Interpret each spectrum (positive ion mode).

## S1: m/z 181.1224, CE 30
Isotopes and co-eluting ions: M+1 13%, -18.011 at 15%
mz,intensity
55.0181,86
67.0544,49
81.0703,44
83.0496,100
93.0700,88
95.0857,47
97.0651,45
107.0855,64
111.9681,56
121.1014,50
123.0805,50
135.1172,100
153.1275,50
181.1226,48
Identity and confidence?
Ion formula C11H17O2+; adduct and structure open. (p = 1.00). It comes off at 799 s.
Assigned peaks: m/z 181.1226 C11H17O2+ precursor | m/z 153.1275 C10H17O+ loss of CO | m/z 135.1172 C10H15+ loss of CH2O2 | m/z 123.0805 C8H11O+ loss of C3H6O | m/z 121.1014 C9H13+ loss of C2H4O2 | m/z 107.0855 C8H11+ loss of C3H6O2 | m/z 97.0651 C6H9O+ loss of C5H8O | m/z 95.0857 C7H11+ loss of C4H6O2 | m/z 93.0700 C7H9+ loss of C4H8O2 | m/z 83.0496 C5H7O+ loss of C6H10O | m/z 81.0703 C6H9+ | m/z 67.0544 C5H7+ | m/z 55.0181 C3H3O+

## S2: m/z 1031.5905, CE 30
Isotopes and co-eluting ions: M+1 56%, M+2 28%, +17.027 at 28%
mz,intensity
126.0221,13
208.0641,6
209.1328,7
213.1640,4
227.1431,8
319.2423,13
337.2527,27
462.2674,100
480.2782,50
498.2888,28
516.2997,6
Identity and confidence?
Ion formula C52H91N2O14S2+; adduct and structure open. Likely class: Steroids and steroid derivatives. (p = 1.00). It comes off at 796 s.
Structure candidates for C26H45NO7S [2M+H]+, most likely first: 30% Taurocholic acid, CC(CCC(=O)NCCS(=O)(=O)O)C1CCC2C3C(O)CC4CC(O)CCC4(C)C3CC(O)C12C | 70% not listed
Assigned peaks: m/z 516.2997 C26H46NO7S+ | m/z 498.2888 C26H44NO6S+ | m/z 480.2782 C26H42NO5S+ | m/z 462.2674 C26H40NO4S+ | m/z 227.1431 C16H19O+ | m/z 213.1640 C16H21+ | m/z 208.0641 C7H14NO4S+ | m/z 126.0221 C2H8NO3S+

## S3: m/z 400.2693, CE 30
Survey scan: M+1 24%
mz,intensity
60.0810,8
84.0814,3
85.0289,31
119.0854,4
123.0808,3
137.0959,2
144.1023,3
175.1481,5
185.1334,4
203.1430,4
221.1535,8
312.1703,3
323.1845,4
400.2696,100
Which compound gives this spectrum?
acylcarnitine; CAR 14:2;O2; C21H37NO6; [M+H]+. The places of the oxygens and of any double bond are not determined. It comes off at 799 s.
Assigned peaks: m/z 400.2696 C21H38NO6+ precursor | m/z 323.1845 C18H27O5+ loss of C3H11NO | m/z 221.1535 C14H21O2+ | m/z 203.1430 C14H19O+ | m/z 185.1334 C14H17+ | m/z 175.1481 C13H19+ | m/z 144.1023 C7H14NO2+ | m/z 137.0959 C9H13O+ | m/z 123.0808 C8H11O+ | m/z 119.0854 C9H11+ | m/z 85.0289 C4H5O2+ | m/z 84.0814 C5H10N+ | m/z 60.0810 C3H10N+

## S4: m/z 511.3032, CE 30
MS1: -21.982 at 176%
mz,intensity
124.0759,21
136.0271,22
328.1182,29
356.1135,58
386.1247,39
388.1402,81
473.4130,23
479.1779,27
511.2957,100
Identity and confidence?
No confident match or formula. It comes off at 794 s.

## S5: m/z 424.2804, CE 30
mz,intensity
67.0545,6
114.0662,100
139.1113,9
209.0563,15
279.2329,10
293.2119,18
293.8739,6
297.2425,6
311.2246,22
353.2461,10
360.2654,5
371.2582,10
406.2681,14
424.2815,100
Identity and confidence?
Level 4: C22H37N3O5 | [M+H]+. It comes off at 798 s.
Assigned peaks: m/z 424.2815 C22H38N3O5+ precursor | m/z 371.2582 C22H33N3O2+• | m/z 360.2654 C21H34N3O2+ loss of CH2O2 + H2O | m/z 353.2461 C22H31N3O+• | m/z 311.2246 C21H29NO+• | m/z 297.2425 C18H33O3+ | m/z 293.2119 C18H29O3+ | m/z 279.2329 C18H31O2+ | m/z 209.0563 C9H9N2O4+ | m/z 139.1113 C9H15O+ | m/z 114.0662 C4H8N3O+ | m/z 67.0545 C5H7+

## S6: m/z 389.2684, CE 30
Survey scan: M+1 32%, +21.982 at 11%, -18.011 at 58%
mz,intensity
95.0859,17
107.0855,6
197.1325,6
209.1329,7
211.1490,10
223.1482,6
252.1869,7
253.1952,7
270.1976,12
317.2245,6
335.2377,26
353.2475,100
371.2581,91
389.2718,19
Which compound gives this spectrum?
Ion formula C24H37O4+; adduct and structure open. Likely class: Steroids and steroid derivatives. (p = 1.00). It comes off at 786 s.
Assigned peaks: m/z 389.2718 C24H37O4+ precursor | m/z 371.2581 C24H35O3+ loss of H2O | m/z 353.2475 C24H33O2+ loss of 2 H2O | m/z 335.2377 C24H31O+ loss of 3 H2O | m/z 270.1976 C19H26O+• | m/z 253.1952 C19H25+ | m/z 211.1490 C16H19+ | m/z 209.1329 C16H17+ | m/z 197.1325 C15H17+ | m/z 107.0855 C8H11+ | m/z 95.0859 C7H11+

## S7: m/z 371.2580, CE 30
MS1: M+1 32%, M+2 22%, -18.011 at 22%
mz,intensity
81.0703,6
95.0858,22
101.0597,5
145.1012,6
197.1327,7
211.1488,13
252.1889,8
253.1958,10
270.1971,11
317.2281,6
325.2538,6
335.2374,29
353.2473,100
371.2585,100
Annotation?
Ion formula C24H35O3+; adduct and structure open. (p = 1.00) Co-elutes with S6, which gives this ion as a fragment: possibly formed in the source. It comes off at 786 s.
Assigned peaks: m/z 371.2585 C24H35O3+ precursor | m/z 353.2473 C24H33O2+ loss of H2O | m/z 335.2374 C24H31O+ loss of 2 H2O | m/z 325.2538 C23H33O+ loss of CH2O2 | m/z 270.1971 C19H26O+• | m/z 253.1958 C19H25+ | m/z 211.1488 C16H19+ | m/z 197.1327 C15H17+ | m/z 145.1012 C11H13+ | m/z 101.0597 C5H9O2+ | m/z 95.0858 C7H11+ | m/z 81.0703 C6H9+

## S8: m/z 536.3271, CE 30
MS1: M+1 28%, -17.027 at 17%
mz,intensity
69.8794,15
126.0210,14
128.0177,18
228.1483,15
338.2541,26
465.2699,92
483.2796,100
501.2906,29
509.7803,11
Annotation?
Unknown. It comes off at 791 s.

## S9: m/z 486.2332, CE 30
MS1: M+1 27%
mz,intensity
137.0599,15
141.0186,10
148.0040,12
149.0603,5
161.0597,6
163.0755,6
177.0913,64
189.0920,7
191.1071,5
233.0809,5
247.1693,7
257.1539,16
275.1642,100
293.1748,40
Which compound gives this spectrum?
Ion C23H36NO10+, likely [M+NH4]+ of C23H32O10; structure open. (p = 0.96). It comes off at 791 s.
Assigned peaks: m/z 293.1748 C17H25O4+ | m/z 275.1642 C17H23O3+ | m/z 257.1539 C17H21O2+ | m/z 247.1693 C16H23O2+ | m/z 233.0809 C13H13O4+ | m/z 191.1071 C12H15O2+ | m/z 189.0920 C12H13O2+ | m/z 177.0913 C11H13O2+ | m/z 163.0755 C10H11O2+ | m/z 161.0597 C10H9O2+ | m/z 149.0603 C9H9O2+ | m/z 141.0186 C6H5O4+ | m/z 137.0599 C8H9O2+

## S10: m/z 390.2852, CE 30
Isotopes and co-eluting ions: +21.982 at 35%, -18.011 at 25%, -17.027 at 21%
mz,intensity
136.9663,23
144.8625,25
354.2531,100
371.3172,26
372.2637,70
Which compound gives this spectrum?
Unknown. It comes off at 784 s.

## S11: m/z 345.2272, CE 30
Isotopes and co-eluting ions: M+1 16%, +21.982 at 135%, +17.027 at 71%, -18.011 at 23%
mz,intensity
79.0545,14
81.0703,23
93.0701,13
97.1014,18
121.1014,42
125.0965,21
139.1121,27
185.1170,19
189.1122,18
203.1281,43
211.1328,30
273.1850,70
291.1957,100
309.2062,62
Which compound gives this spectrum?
Ion C18H33O6+, likely [M+H]+ of C18H32O6; structure open. (p = 0.97). It comes off at 783 s.
Structure candidates for C18H32O6 [M+H]+, most likely first: 11% delta14-9-PhytoF, CCC(O)C=CC(O)C1CC(O)C(CCCCCCCC(=O)O)O1 | 8% FA 18:2+4O, CCC(O)C1CC(O)C(C=CC(O)CCCCCCCC(=O)O)O1 | 6% delta10-13-PhytoF, CCC1OC(C(O)C=CC(O)CCCCCCCC(=O)O)CC1O | 4% delta14-10-PhytoF, CCC(O)C=CC1OC(C(O)CCCCCCCC(=O)O)CC1O | 71% not listed
Assigned peaks: m/z 309.2062 C18H29O4+ loss of 2 H2O | m/z 291.1957 C18H27O3+ loss of 3 H2O | m/z 273.1850 C18H25O2+ loss of H8O4 | m/z 211.1328 C12H19O3+ | m/z 203.1281 C10H19O4+ | m/z 189.1122 C9H17O4+ | m/z 185.1170 C10H17O3+ | m/z 139.1121 C9H15O+ | m/z 125.0965 C8H13O+ | m/z 121.1014 C9H13+ | m/z 97.1014 C7H13+ | m/z 93.0701 C7H9+ | m/z 81.0703 C6H9+ | m/z 79.0545 C6H7+

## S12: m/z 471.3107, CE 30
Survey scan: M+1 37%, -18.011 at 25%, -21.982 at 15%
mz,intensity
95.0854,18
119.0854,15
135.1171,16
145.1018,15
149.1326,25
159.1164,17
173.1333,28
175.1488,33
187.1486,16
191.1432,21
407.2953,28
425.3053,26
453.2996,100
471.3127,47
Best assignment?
Ion formula C29H43O5+; adduct and structure open. (p = 0.99). It comes off at 793 s.
Assigned peaks: m/z 471.3127 C29H43O5+ precursor | m/z 453.2996 C29H41O4+ loss of H2O | m/z 425.3053 C28H41O3+ loss of CH2O2 | m/z 407.2953 C28H39O2+ loss of CH2O2 + H2O | m/z 191.1432 C13H19O+ | m/z 187.1486 C14H19+ | m/z 175.1488 C13H19+ | m/z 173.1333 C13H17+ | m/z 159.1164 C12H15+ | m/z 149.1326 C11H17+ | m/z 145.1018 C11H13+ | m/z 135.1171 C10H15+ | m/z 119.0854 C9H11+ | m/z 95.0854 C7H11+

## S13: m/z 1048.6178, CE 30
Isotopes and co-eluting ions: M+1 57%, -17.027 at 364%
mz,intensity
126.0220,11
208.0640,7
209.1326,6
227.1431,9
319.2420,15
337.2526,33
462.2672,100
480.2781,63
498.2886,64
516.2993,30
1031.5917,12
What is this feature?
Ion formula C52H94N3O14S2+; adduct and structure open. Another ion of the same compound would help confirm this. (p = 0.98). It comes off at 796 s.
Assigned peaks: m/z 1031.5917 C52H91N2O14S2+ loss of NH3 | m/z 516.2993 C26H46NO7S+ | m/z 498.2886 C26H44NO6S+ | m/z 480.2781 C26H42NO5S+ | m/z 227.1431 C16H19O+ | m/z 208.0640 C7H14NO4S+ | m/z 126.0220 C2H8NO3S+

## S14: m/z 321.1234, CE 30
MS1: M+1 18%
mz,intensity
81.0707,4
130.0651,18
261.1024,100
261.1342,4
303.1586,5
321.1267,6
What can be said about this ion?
Ion C19H17N2O3+, likely [M+H]+ of C19H16N2O3; structure open. (p = 0.90). It comes off at 786 s.
Structure candidates for C19H16N2O3 [M+H]+, most likely first: 28% CC(=O)CC1(O)c2cc(C)ccc2-n2c1nc1ccccc1c2=O | 72% not listed
Assigned peaks: m/z 321.1267 C19H17N2O3+ precursor | m/z 261.1024 C17H13N2O+ loss of C2H4O2 | m/z 130.0651 C9H8N+ | m/z 81.0707 C6H9+

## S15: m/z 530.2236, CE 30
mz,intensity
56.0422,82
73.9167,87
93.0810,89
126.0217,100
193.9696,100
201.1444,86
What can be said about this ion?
Unknown. It comes off at 796 s.

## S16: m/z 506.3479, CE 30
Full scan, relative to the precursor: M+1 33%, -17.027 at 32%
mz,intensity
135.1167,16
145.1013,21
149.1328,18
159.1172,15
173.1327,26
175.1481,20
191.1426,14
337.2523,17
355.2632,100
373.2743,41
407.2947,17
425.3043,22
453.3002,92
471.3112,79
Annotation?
Ion formula C29H48NO6+; adduct and structure open. (p = 1.00). It comes off at 792 s.
Assigned peaks: m/z 471.3112 C29H43O5+ loss of H2O + NH3 | m/z 453.3002 C29H41O4+ loss of 2 H2O + NH3 | m/z 425.3043 C28H41O3+ loss of CH7NO3 | m/z 407.2947 C28H39O2+ loss of CH9NO4 | m/z 373.2743 C24H37O3+ | m/z 355.2632 C24H35O2+ | m/z 191.1426 C13H19O+ | m/z 175.1481 C13H19+ | m/z 173.1327 C13H17+ | m/z 159.1172 C12H15+ | m/z 149.1328 C11H17+ | m/z 145.1013 C11H13+ | m/z 135.1167 C10H15+

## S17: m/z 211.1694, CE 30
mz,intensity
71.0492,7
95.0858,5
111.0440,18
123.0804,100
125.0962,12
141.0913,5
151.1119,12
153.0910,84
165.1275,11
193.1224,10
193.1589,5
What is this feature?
Ion formula C13H23O2+; adduct and structure open. (p = 1.00). It comes off at 786 s.
Assigned peaks: m/z 193.1589 C13H21O+ loss of H2O | m/z 165.1275 C11H17O+ loss of C2H6O | m/z 153.0910 C9H13O2+ loss of C4H10 | m/z 151.1119 C10H15O+ loss of C3H8O | m/z 141.0913 C8H13O2+ loss of C5H10 | m/z 125.0962 C8H13O+ loss of C5H10O | m/z 123.0804 C8H11O+ loss of C5H12O | m/z 111.0440 C6H7O2+ | m/z 95.0858 C7H11+ | m/z 71.0492 C4H7O+

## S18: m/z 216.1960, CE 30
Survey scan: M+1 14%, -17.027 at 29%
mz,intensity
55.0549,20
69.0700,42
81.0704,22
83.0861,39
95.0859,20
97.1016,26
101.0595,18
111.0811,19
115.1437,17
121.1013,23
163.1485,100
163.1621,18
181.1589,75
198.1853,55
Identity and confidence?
Ion formula C12H26NO2+; adduct and structure open. (p = 1.00). It comes off at 781 s.
Structure candidates for C12H25NO2 [M+H]+, most likely first: 15% 12-hydroxydodecanamide, NC(=O)CCCCCCCCCCCO | 7% 3-hydroxydodecanamide, CCCCCCCCCC(O)CC(N)=O | 78% not listed
Assigned peaks: m/z 198.1853 C12H24NO+ loss of H2O | m/z 181.1589 C12H21O+ loss of H2O + NH3 | m/z 163.1485 C12H19+ loss of 2 H2O + NH3 | m/z 121.1013 C9H13+ loss of C3H13NO2 | m/z 111.0811 C7H11O+ | m/z 101.0595 C5H9O2+ | m/z 97.1016 C7H13+ | m/z 95.0859 C7H11+ | m/z 83.0861 C6H11+ | m/z 81.0704 C6H9+ | m/z 69.0700 C5H9+ | m/z 55.0549 C4H7+

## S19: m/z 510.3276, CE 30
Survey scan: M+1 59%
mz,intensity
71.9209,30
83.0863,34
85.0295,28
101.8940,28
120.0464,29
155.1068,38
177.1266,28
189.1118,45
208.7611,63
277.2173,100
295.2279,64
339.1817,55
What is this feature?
Unknown. It comes off at 797 s.

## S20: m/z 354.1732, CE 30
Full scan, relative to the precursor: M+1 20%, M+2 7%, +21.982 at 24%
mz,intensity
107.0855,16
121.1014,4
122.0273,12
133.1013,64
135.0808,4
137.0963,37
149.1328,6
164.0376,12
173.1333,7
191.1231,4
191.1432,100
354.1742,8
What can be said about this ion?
Ion C18H28NO4S+, likely [M+H]+ of C18H27NO4S; structure open. (p = 0.83). It comes off at 799 s.
Assigned peaks: m/z 354.1742 C18H28NO4S+ precursor | m/z 191.1432 C13H19O+ | m/z 173.1333 C13H17+ | m/z 164.0376 C5H10NO3S+ | m/z 149.1328 C11H17+ | m/z 137.0963 C9H13O+ | m/z 135.0808 C9H11O+ | m/z 133.1013 C10H13+ | m/z 122.0273 C3H8NO2S+ | m/z 121.1014 C9H13+ | m/z 107.0855 C8H11+

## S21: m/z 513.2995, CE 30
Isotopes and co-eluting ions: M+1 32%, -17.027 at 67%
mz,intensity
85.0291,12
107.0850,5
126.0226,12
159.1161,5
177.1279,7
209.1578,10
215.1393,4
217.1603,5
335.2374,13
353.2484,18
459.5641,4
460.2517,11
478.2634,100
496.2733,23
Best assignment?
Ion C26H45N2O6S+, likely [M+NH4]+ of C26H41NO6S; structure open. Likely class: Steroids and steroid derivatives. (p = 0.95). It comes off at 798 s.
Assigned peaks: m/z 496.2733 C26H42NO6S+ loss of NH3 | m/z 478.2634 C26H40NO5S+ loss of H2O + NH3 | m/z 460.2517 C26H38NO4S+ loss of 2 H2O + NH3 | m/z 353.2484 C24H33O2+ | m/z 215.1393 C10H19N2O3+ | m/z 177.1279 C12H17O+ | m/z 159.1161 C12H15+ | m/z 126.0226 C2H8NO3S+ | m/z 107.0850 C8H11+ | m/z 85.0291 C4H5O2+

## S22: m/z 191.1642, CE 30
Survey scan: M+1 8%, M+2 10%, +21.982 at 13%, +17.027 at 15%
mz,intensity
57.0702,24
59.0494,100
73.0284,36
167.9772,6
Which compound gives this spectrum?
Ion C10H23O3+, likely [M+H]+ of C10H22O3; structure open. (p = 0.96). It comes off at 793 s.
Structure candidates for C10H22O3 [M+H]+, most likely first: 22% 1-(1-butoxypropan-2-yloxy)propan-2-ol, CCCCOCC(C)OCC(C)O | 6% 2-(2-butoxypropoxy)propan-1-ol, CCCCOC(C)COC(C)CO | 4% 3-(3-butoxypropoxy)propan-1-ol, CCCCOCCCOCCCO (in silico) | 68% not listed
Assigned peaks: m/z 73.0284 C3H5O2+ | m/z 59.0494 C3H7O+ | m/z 57.0702 C4H9+

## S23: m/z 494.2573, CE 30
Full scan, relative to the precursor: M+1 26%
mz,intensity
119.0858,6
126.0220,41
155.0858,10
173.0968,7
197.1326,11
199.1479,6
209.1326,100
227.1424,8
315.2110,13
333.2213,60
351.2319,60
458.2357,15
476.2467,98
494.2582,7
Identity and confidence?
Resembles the [M+H-2H2O]+ spectrum of Taurocholic acid (CC(CCC(=O)NCCS(=O)(=O)O)C1CCC2C3C(O)CC4CC(O)CCC4(C)C3CC(O)C12C, m/z 480.2778); the precursor differs by +O -H2. (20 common, 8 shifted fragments) Ion formula C26H40NO6S+. The formula is firmer than the structure. It comes off at 785 s.
Assigned peaks: m/z 494.2582 C26H40NO6S+ precursor | m/z 476.2467 C26H38NO5S+ loss of H2O | m/z 351.2319 C24H31O2+ | m/z 333.2213 C24H29O+ | m/z 227.1424 C16H19O+ | m/z 209.1326 C16H17+ | m/z 199.1479 C15H19+ | m/z 197.1326 C15H17+ | m/z 173.0968 C12H13O+ | m/z 126.0220 C2H8NO3S+ | m/z 119.0858 C9H11+

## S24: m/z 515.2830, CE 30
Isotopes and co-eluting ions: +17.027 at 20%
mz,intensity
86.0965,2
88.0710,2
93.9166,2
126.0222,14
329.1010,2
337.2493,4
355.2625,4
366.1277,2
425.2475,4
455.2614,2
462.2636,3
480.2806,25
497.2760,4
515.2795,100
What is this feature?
No annotation. It comes off at 789 s.

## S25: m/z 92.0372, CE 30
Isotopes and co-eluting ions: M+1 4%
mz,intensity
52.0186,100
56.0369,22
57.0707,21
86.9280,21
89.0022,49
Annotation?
Unassigned. It comes off at 800 s.

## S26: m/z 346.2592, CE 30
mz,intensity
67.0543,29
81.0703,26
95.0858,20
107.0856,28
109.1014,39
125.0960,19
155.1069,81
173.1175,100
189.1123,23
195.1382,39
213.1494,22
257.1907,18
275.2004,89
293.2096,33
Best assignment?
Ion C18H36NO5+, likely [M+NH4]+ of C18H32O5; structure open. Likely class: Fatty Acyls. (p = 0.97). It comes off at 798 s.
Assigned peaks: m/z 275.2004 C18H27O2+ loss of H9NO3 | m/z 257.1907 C18H25O+ loss of H11NO4 | m/z 213.1494 C12H21O3+ | m/z 189.1123 C9H17O4+ | m/z 173.1175 C9H17O3+ | m/z 155.1069 C9H15O2+ | m/z 125.0960 C8H13O+ | m/z 109.1014 C8H13+ | m/z 107.0856 C8H11+ | m/z 95.0858 C7H11+ | m/z 81.0703 C6H9+ | m/z 67.0543 C5H7+

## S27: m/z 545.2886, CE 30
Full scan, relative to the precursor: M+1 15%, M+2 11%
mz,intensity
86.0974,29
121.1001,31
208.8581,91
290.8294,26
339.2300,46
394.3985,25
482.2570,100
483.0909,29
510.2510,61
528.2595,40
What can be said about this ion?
Unassigned. It comes off at 780 s.

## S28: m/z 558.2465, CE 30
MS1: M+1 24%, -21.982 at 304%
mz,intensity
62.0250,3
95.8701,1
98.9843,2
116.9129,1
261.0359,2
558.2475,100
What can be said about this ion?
Not annotated. It comes off at 786 s.

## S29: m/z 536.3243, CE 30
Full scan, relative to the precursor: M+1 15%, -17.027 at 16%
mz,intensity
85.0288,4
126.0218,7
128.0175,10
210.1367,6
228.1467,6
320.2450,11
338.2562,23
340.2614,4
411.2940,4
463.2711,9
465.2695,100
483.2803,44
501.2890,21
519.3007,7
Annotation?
No confident match or formula. It comes off at 796 s.

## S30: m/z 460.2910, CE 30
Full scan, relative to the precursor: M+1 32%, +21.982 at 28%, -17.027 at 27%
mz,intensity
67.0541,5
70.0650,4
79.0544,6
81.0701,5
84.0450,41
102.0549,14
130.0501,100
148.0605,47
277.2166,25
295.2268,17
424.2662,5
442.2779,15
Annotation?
Ion C23H42NO8+, likely [M+H]+ of C23H41NO8; structure open. (p = 0.93). It comes off at 795 s.
Assigned peaks: m/z 295.2268 C18H31O3+ | m/z 277.2166 C18H29O2+ | m/z 148.0605 C5H10NO4+ | m/z 130.0501 C5H8NO3+ | m/z 102.0549 C4H8NO2+ | m/z 84.0450 C4H6NO+ | m/z 81.0701 C6H9+ | m/z 79.0544 C6H7+ | m/z 70.0650 C4H8N+ | m/z 67.0541 C5H7+

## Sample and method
Mass spectrometer: Thermo Q Exactive Orbitrap
Preparation in this study: Intestinal contents lysed in acetonitrile/methanol/ammonium bicarbonate, proteins precipitated with methanol, dried and reconstituted; RPLC positive mode on Hypersil Gold C18, Q Exactive HF Orbitrap, 30 min gradient.
Run type: pooled QC
Run details: material: Feces; chromatography: Reversed phase; Thermo Hypersil GOLD aQ (100 x 2.1mm,1.9um)
Data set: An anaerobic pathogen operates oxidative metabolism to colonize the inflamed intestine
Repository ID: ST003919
